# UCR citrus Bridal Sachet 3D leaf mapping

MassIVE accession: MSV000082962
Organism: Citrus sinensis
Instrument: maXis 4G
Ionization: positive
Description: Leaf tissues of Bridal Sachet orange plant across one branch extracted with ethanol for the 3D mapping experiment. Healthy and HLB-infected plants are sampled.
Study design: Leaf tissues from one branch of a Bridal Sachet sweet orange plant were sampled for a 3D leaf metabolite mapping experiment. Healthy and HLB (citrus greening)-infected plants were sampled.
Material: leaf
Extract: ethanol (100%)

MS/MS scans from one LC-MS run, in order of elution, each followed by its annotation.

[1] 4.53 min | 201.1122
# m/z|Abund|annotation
187.094|243|C9H15O4+ loss of CH2
183.174|20|
170.097|28|
169.087|452|C9H13O3+ loss of CH4O
155.070|60|C8H11O3+ loss of C2H6O
142.097|84|
141.091|999|C8H13O2+ loss of C2H4O2
137.059|39|
127.076|30|
110.070|21|
109.065|175|C7H9O+ loss of C3H8O3
85.065|35|
82.076|22|
81.068|193|
79.053|83|C6H7+
Which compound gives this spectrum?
C10H17O4+; most likely C10H16O4 as [M+H]+. No structure assigned.
Possible structures for C10H16O4 [M+H]+ (probability): dimethyl cyclohexanedicarboxylate, COC(=O)C1CCC(C(=O)OC)CC1 0.21 | dimethyl cyclohexane-1,1-dicarboxylate, COC(=O)C1(C(=O)OC)CCCCC1 0.08 | dimethyl (1R,2R)-cyclohexane-1,2-dicarboxylate, COC(=O)C1CCCCC1C(=O)OC 0.04 | dimethyl 3-methylcyclopentane-1,1-dicarboxylate, COC(=O)C1(C(=O)OC)CCC(C)C1 0.04 | other 0.63

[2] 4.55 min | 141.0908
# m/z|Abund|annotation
141.091|999|C8H13O2+ (precursor)
109.064|824|C7H9O+ loss of CH4O
82.080|132|
81.070|863|C6H9+ loss of C2H4O2
79.058|214|
What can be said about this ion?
Composition C8H13O2+; not identified further.

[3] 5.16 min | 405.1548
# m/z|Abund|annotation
405.155|999|C21H25O8+ (precursor)
403.138|187|
391.173|51|
373.093|54|
371.680|61|
342.145|45|
334.226|37|
331.052|51|
328.014|40|
259.980|37|
242.074|134|
241.072|849|C11H13O6+
241.032|54|C10H9O7+
232.169|37|
229.144|53|
226.043|97|
216.124|40|
212.029|56|
211.022|152|C9H7O6+
208.036|37|
191.072|37|
183.026|158|
180.043|43|
177.127|35|C12H17O+
147.115|38|C11H15+
137.008|43|C3H5O6+
129.040|43|
127.038|69|C6H7O3+
Annotation?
C21H25O8+; most likely C21H24O8 as [M+H]+. No structure assigned.
Possible structures for C21H24O8 [M+H]+ (probability): Citromitin, COc1ccc(C2CC(=O)c3c(OC)c(OC)c(OC)c(OC)c3O2)cc1OC 0.41 | COc1c(C)cc(C2CC(=O)c3c(OC)c(OC)c(OC)c(OC)c3O2)cc1O 0.05 | COc1ccc(C=CC(=O)c2c(O)c(OC)c(OC)c(OC)c2OC)cc1OC 0.05 | other 0.49

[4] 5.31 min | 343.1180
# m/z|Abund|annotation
343.118|999|C19H19O6+ (precursor)
329.093|7|
328.094|42|
327.086|58|C18H15O6+ loss of CH4
325.071|7|
314.075|27|
313.071|182|C17H13O6+ loss of C2H6
311.090|20|C18H15O5+ loss of CH4O
311.052|9|
310.084|28|
309.075|24|C18H13O5+ loss of CH6O
300.094|8|
299.091|56|C17H15O5+ loss of C2H4O
298.079|6|
297.076|58|C17H13O5+ loss of C2H6O
285.075|50|C16H13O5+ loss of C3H6O
284.069|11|
283.092|7|
282.088|38|
281.079|24|C17H13O4+ loss of C2H6O2
267.065|9|C16H11O4+ loss of C3H8O2
256.071|6|
253.087|6|C16H13O3+ loss of C3H6O3
239.068|5|C15H11O3+
199.023|8|C8H7O6+
181.013|9|C8H5O5+
153.017|11|C7H5O4+
133.064|5|C9H9O+
Which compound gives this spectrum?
Neutral formula C19H18O6 ([M+H]+); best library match Scutellarein tetramethyl ether, SMILES COc1ccc(-c2cc(=O)c3c(OC)c(OC)c(OC)cc3o2)cc1. (Phenylpropanoids and polyketides / Flavonoids)

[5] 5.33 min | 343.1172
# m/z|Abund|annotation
343.117|999|C19H19O6+ (precursor)
329.085|6|
328.090|55|
327.086|59|C18H15O6+ loss of CH4
325.073|11|
314.072|26|
313.070|179|C17H13O6+ loss of C2H6
311.090|17|C18H15O5+ loss of CH4O
310.086|24|
309.079|22|
300.091|9|
299.091|29|C17H15O5+ loss of C2H4O
298.078|9|
297.075|54|C17H13O5+ loss of C2H6O
286.081|9|
285.073|39|C16H13O5+ loss of C3H6O
284.065|12|
283.098|9|C17H15O4+ loss of C2H4O2
283.055|5|
282.089|34|
281.082|26|C17H13O4+ loss of C2H6O2
270.054|6|
253.086|6|
242.052|6|
239.067|9|
238.057|6|
181.006|5|
153.018|11|C7H5O4+
Identity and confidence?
[M+H]+ of C19H18O6: Scutellarein tetramethyl ether, COc1ccc(-c2cc(=O)c3c(OC)c(OC)c(OC)cc3o2)cc1, or an isomer much like it. Likely class: Flavonoids.
Possible structures for C19H18O6 [M+H]+ (probability): Scutellarein tetramethyl ether, COc1ccc(-c2cc(=O)c3c(OC)c(OC)c(OC)cc3o2)cc1 0.40 | 2-(4-hydroxy-3-methylphenyl)-5,6,7-trimethoxychromen-4-one, COc1cc2oc(-c3ccc(O)c(C)c3)cc(=O)c2c(OC)c1OC 0.03 | other 0.57

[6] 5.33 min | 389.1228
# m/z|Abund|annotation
389.123|999|C20H21O8+ (precursor)
375.106|13|
374.097|61|
373.089|31|C19H17O8+ loss of CH4
360.081|12|
359.076|66|C18H15O8+ loss of C2H6
357.094|28|
356.087|161|
355.077|28|C19H15O7+ loss of CH6O
345.102|11|
343.074|14|
341.068|41|
332.083|50|
331.080|239|C17H15O7+ loss of C3H6O
329.099|11|
328.093|58|
327.084|12|C18H15O6+ loss of C2H6O2
316.058|21|
314.082|11|
313.070|102|C17H13O6+ loss of C3H8O2
312.061|12|
301.035|14|C15H9O7+ loss of C5H12O
299.091|17|C17H15O5+ loss of C3H6O3
288.063|21|
285.075|24|C16H13O5+
285.039|11|
284.066|12|
165.055|13|C9H9O3+
Identity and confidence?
Level 3: C20H20O8 | [M+H]+ | Artemetin or isomer | c1(-c2ccc(OC)c(OC)c2)oc2cc(OC)c(OC)c(O)c2c(=O)c1OC. (Phenylpropanoids and polyketides > Flavonoids)

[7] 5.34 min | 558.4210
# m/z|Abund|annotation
558.419|832|C27H60NO10+ (precursor)
542.393|322|
541.392|876|C27H57O10+ loss of NH3
541.100|85|
521.288|79|
483.353|89|C24H51O9+ loss of C3H9NO
471.245|123|
416.228|107|
411.110|161|
405.036|111|
383.189|89|
382.326|85|
365.225|101|
357.156|101|
355.160|82|
349.258|114|
309.227|73|C15H33O6+
291.202|104|
291.068|92|
276.201|73|
233.169|76|
219.093|104|
186.912|79|
184.914|92|
176.130|196|
175.134|449|C9H19O3+
150.091|89|C9H12NO+
117.092|999|C6H13O2+
Annotation?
Composition C27H60NO10+; not identified further. Another ion of the same compound would help confirm this.

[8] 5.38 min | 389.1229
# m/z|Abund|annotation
389.122|999|C20H21O8+ (precursor)
375.103|20|
374.099|43|
373.091|21|C19H17O8+ loss of CH4
360.083|15|
359.078|45|C18H15O8+ loss of C2H6
358.068|12|
357.096|33|
356.094|96|
355.082|13|C19H15O7+ loss of CH6O
343.080|21|C18H15O7+ loss of C2H6O
342.071|23|
341.073|49|
332.083|37|
331.081|173|C17H15O7+ loss of C3H6O
328.090|36|
327.090|12|
316.058|14|
315.087|16|C17H15O6+ loss of C3H6O2
313.070|79|C17H13O6+ loss of C3H8O2
312.071|12|
297.066|11|
286.037|12|
283.064|13|
273.040|14|C14H9O6+
244.072|11|
241.049|14|C14H9O4+
150.080|11|
What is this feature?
[M+H]+ of C20H20O8: Artemetin, COc1ccc(-c2oc3cc(OC)c(OC)c(O)c3c(=O)c2OC)cc1OC, or an isomer much like it. Likely class: Flavonoids.
Possible structures for C20H20O8 [M+H]+ (probability): Artemetin, COc1ccc(-c2oc3cc(OC)c(OC)c(O)c3c(=O)c2OC)cc1OC 0.21 | other 0.79

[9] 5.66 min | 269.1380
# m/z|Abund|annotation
265.072|58|
257.115|58|
250.195|85|
241.142|115|C13H21O4+ loss of CO
241.038|206|
234.049|52|
228.019|88|
209.116|509|C12H17O3+ loss of C2H4O2
197.125|54|
196.102|111|
195.100|158|C11H15O3+ loss of C3H6O2
191.104|75|
189.070|61|
189.013|60|
181.122|851|C11H17O2+ loss of C3H4O3
178.037|61|
167.107|100|C10H15O2+
163.076|999|C10H11O2+
163.044|52|
139.109|69|
136.083|75|
136.055|52|
135.079|590|C9H11O+
126.105|52|
119.065|52|
117.069|144|C9H9+
107.085|340|C8H11+
91.053|79|C7H7+
Best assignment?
Composition C14H21O5+; not identified further.

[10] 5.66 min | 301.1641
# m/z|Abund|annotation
270.146|107|
269.139|310|C14H21O5+ loss of CH4O
242.144|114|
241.144|949|C13H21O4+ loss of C2H4O2
237.126|24|
227.129|59|C12H19O4+ loss of C3H6O2
210.121|39|
209.117|326|C12H17O3+ loss of C3H8O3
200.092|22|
196.104|54|
195.103|309|
193.124|32|
191.108|72|
182.126|84|
181.121|999|C11H17O2+
177.088|33|
168.101|30|
167.105|276|C10H15O2+
164.077|150|
163.076|999|C10H11O2+
153.091|70|C9H13O2+
139.111|56|C9H15O+
136.084|98|
135.081|743|C9H11O+
119.088|50|
117.068|68|C9H9+
109.101|30|
107.085|452|C8H11+
Best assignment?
C15H25O6+; most likely C15H24O6 as [M+H]+. No structure assigned.

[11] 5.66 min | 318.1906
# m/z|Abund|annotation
270.140|178|
269.139|999|C14H21O5+ loss of CH7NO
255.122|71|C13H19O5+ loss of C2H9NO
242.146|123|
241.143|762|C13H21O4+ loss of C2H7NO2
228.134|24|
227.130|29|
210.126|28|
209.117|219|C12H17O3+
196.104|23|
195.101|167|
191.107|62|C12H15O2+
182.125|94|
181.122|809|C11H17O2+
177.092|25|
168.109|22|
167.106|266|C10H15O2+
164.078|102|
163.075|737|C10H11O2+
153.090|48|C9H13O2+
145.062|20|
136.083|56|
135.080|619|C9H11O+
117.070|22|
108.088|24|
107.086|234|C8H11+
Annotation?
C15H28NO6+; most likely C15H24O6 as [M+NH4]+. No structure assigned.

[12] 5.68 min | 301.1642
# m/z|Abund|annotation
270.142|105|
269.138|420|C14H21O5+ loss of CH4O
242.145|90|
241.142|795|C13H21O4+ loss of C2H4O2
237.111|29|
228.133|32|
227.130|59|
210.120|81|
209.118|321|C12H17O3+ loss of C3H8O3
196.105|54|
195.101|221|C11H15O3+
191.104|93|C12H15O2+
182.125|107|
181.122|860|C11H17O2+
177.090|35|
167.106|198|C10H15O2+
164.083|87|
163.075|999|C10H11O2+
153.094|40|
139.116|32|
136.081|38|
135.081|840|C9H11O+
117.069|62|C9H9+
108.089|50|
107.085|437|C8H11+
What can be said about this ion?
C15H25O6+; most likely C15H24O6 as [M+H]+. No structure assigned.

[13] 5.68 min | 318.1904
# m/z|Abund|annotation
270.139|201|
269.138|999|C14H21O5+ loss of CH7NO
255.122|77|C13H19O5+ loss of C2H9NO
242.148|81|
241.143|614|C13H21O4+ loss of C2H7NO2
237.112|24|
227.128|63|C12H19O4+ loss of C3H9NO2
213.110|21|
209.117|269|C12H17O3+
195.101|117|
191.107|78|C12H15O2+
182.127|57|
181.122|624|C11H17O2+
167.105|97|C10H15O2+
164.077|38|
163.075|702|C10H11O2+
153.091|28|
136.085|46|
135.080|429|C9H11O+
117.070|32|
108.090|23|
107.086|277|C8H11+
Annotation?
C15H28NO6+; most likely C15H24O6 as [M+NH4]+. No structure assigned.

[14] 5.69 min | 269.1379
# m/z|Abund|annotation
256.066|111|
255.060|68|
250.041|104|
241.141|153|C13H21O4+ loss of CO
237.055|130|
234.054|153|
233.060|101|
219.029|68|
218.033|286|
209.114|342|C12H17O3+ loss of C2H4O2
196.104|85|
195.097|65|
191.103|124|
183.014|75|
182.129|176|
181.123|582|C11H17O2+ loss of C3H4O3
175.016|94|
167.082|68|
164.079|306|
163.075|888|C10H11O2+
135.081|999|C9H11O+
132.062|88|
117.069|172|C9H9+
116.043|68|
108.087|254|
107.085|495|C8H11+
107.067|160|
94.071|68|
Best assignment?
Composition C14H21O5+; not identified further.

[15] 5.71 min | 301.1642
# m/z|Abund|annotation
283.171|128|
282.065|106|
269.138|219|C14H21O5+ loss of CH4O
269.105|106|
256.146|82|
242.147|155|
241.141|999|C13H21O4+ loss of C2H4O2
241.112|188|
239.162|152|C14H23O3+ loss of CH2O3
209.116|428|C12H17O3+ loss of C3H8O3
195.097|97|
185.010|67|
182.119|106|
181.124|203|
179.949|79|
167.105|346|C10H15O2+
163.075|799|C10H11O2+
152.060|100|
151.024|67|C4H7O6+
149.097|70|
139.115|155|
135.078|747|
119.092|67|
117.073|228|
108.101|103|
108.090|79|
107.087|844|C8H11+
106.042|70|
Which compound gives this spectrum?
C15H25O6+; most likely C15H24O6 as [M+H]+. No structure assigned.

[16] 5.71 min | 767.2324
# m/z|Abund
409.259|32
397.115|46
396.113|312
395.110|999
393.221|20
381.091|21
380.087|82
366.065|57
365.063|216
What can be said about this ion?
Composition C40H40NaO14+; not identified further. Likely class: Flavonoids.

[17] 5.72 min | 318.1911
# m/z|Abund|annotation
270.139|211|
269.138|999|C14H21O5+ loss of CH7NO
256.125|96|
255.113|165|
242.154|81|
241.144|690|C13H21O4+ loss of C2H7NO2
239.176|66|
227.128|115|C12H19O4+ loss of C3H9NO2
225.052|64|
209.115|376|C12H17O3+
196.105|83|
195.114|86|
195.101|81|
193.099|86|
181.125|628|
177.090|74|
168.107|64|
167.105|150|C10H15O2+
164.078|172|
163.074|881|C10H11O2+
154.090|81|
149.096|160|C10H13O+
149.016|66|
145.061|98|
135.080|535|C9H11O+
117.071|184|C9H9+
108.092|69|
107.086|302|C8H11+
Best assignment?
C15H28NO6+; most likely C15H24O6 as [M+NH4]+. No structure assigned.

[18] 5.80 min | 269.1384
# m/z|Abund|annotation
269.141|136|
260.066|58|
241.143|358|C13H21O4+ loss of CO
238.941|62|
237.115|97|
227.128|52|C12H19O4+ loss of C2H2O
225.085|60|
210.124|101|
209.117|525|C12H17O3+ loss of C2H4O2
195.103|208|
195.061|95|
191.114|86|
185.000|70|
183.136|43|C11H19O2+ loss of C3H2O3
182.126|214|
181.121|772|C11H17O2+ loss of C3H4O3
167.105|255|C10H15O2+
164.079|130|
163.098|58|
163.075|946|C10H11O2+
136.080|134|
135.081|898|C9H11O+
131.005|54|
117.071|144|C9H9+
115.055|72|C9H7+
107.085|999|C8H11+
107.048|51|C7H7O+
105.070|54|C8H9+
Identity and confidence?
Composition C14H21O5+; not identified further.

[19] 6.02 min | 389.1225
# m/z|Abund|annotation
389.123|999|C20H21O8+ (precursor)
375.105|9|
374.099|44|
373.089|14|C19H17O8+ loss of CH4
361.079|6|
360.079|46|
359.076|259|C18H15O8+ loss of C2H6
357.090|8|
356.089|18|
344.050|16|
343.079|7|C18H15O7+ loss of C2H6O
343.044|16|
342.068|16|
341.066|72|C18H13O7+ loss of C2H8O
331.083|12|C17H15O7+ loss of C3H6O
316.059|13|
315.049|6|
197.008|28|C8H5O6+
169.012|19|C7H5O5+
165.056|7|
163.076|14|C10H11O2+
What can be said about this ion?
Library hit: 5-Demethylnobiletin; C20H20O8; [M+H]+; COc1ccc(-c2cc(=O)c3c(O)c(OC)c(OC)c(OC)c3o2)cc1OC. Class: Phenylpropanoids and polyketides / Flavonoids.

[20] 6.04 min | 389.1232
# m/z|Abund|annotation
389.123|999|C20H21O8+ (precursor)
375.104|10|
374.100|45|
373.094|14|C19H17O8+ loss of CH4
361.082|7|
360.079|44|
359.076|248|C18H15O8+ loss of C2H6
356.087|20|
344.053|15|
343.077|5|
343.045|9|
342.070|16|
341.065|78|C18H13O7+ loss of C2H8O
332.082|5|
331.078|8|C17H15O7+ loss of C3H6O
329.034|5|
327.087|6|C18H15O6+ loss of C2H6O2
326.042|6|
316.057|10|
313.069|6|C17H13O6+ loss of C3H8O2
227.055|6|C10H11O6+
215.018|11|C8H7O7+
197.008|31|C8H5O6+
169.013|14|C7H5O5+
165.055|7|C9H9O3+
163.076|10|C10H11O2+
Best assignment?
Neutral formula C20H20O8 ([M+H]+); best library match 5-Demethylnobiletin, SMILES O(C)c1ccc(-c2cc(=O)c3c(O)c(OC)c(OC)c(OC)c3o2)cc1OC. (Phenylpropanoids and polyketides / Flavonoids)

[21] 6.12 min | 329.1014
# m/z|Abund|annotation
329.102|999|C18H17O6+ (precursor)
327.180|23|
315.096|73|
314.335|27|
314.077|150|
313.069|18|C17H13O6+ loss of CH4
300.921|17|
299.140|24|
299.051|19|
296.068|84|
294.053|15|
271.245|17|
271.059|14|C15H11O5+ loss of C3H6O
268.074|190|
251.195|21|
242.050|18|
240.130|24|
228.039|17|
202.114|30|
195.996|23|
184.091|21|
182.018|35|
181.119|22|
169.061|22|
161.019|22|
140.055|34|
137.022|37|C7H5O3+
130.999|26|
What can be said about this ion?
C18H17O6+; most likely C18H16O6 as [M+H]+. No structure assigned. Likely class: Flavonoids.
Possible structures for C18H16O6 [M+H]+ (probability): COc1cc(-c2cc(=O)c3c(O)c(O)c(OC)cc3o2)ccc1C 0.13 | COc1ccc(-c2cc(=O)c3c(OC)c(O)c(OC)cc3o2)cc1 0.10 | Alnustin, COc1cc2oc(-c3ccccc3)c(OC)c(=O)c2c(O)c1OC 0.07 | Alnetin, COc1c(OC)c(O)c2c(=O)cc(-c3ccccc3)oc2c1OC 0.04 | other 0.66

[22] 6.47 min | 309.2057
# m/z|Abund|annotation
292.192|211|
291.195|999|C18H27O3+ loss of H2O
279.924|26|
276.169|25|
273.183|64|C18H25O2+ loss of 2 H2O
257.100|38|
253.017|27|
248.928|36|
227.136|28|
223.130|210|C13H19O3+ loss of C5H10O
205.118|25|
189.111|47|C9H17O4+
177.129|36|
171.099|28|
137.096|38|
133.102|41|C10H13+
131.085|65|C10H11+
129.070|46|C10H9+
125.095|84|C8H13O+
122.102|43|
117.069|36|
109.099|27|
107.086|43|C8H11+
97.028|45|C5H5O2+
95.049|24|
93.087|35|
83.052|29|
81.065|25|
Which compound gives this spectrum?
Best ion formula, uncertain: C18H29O4+.
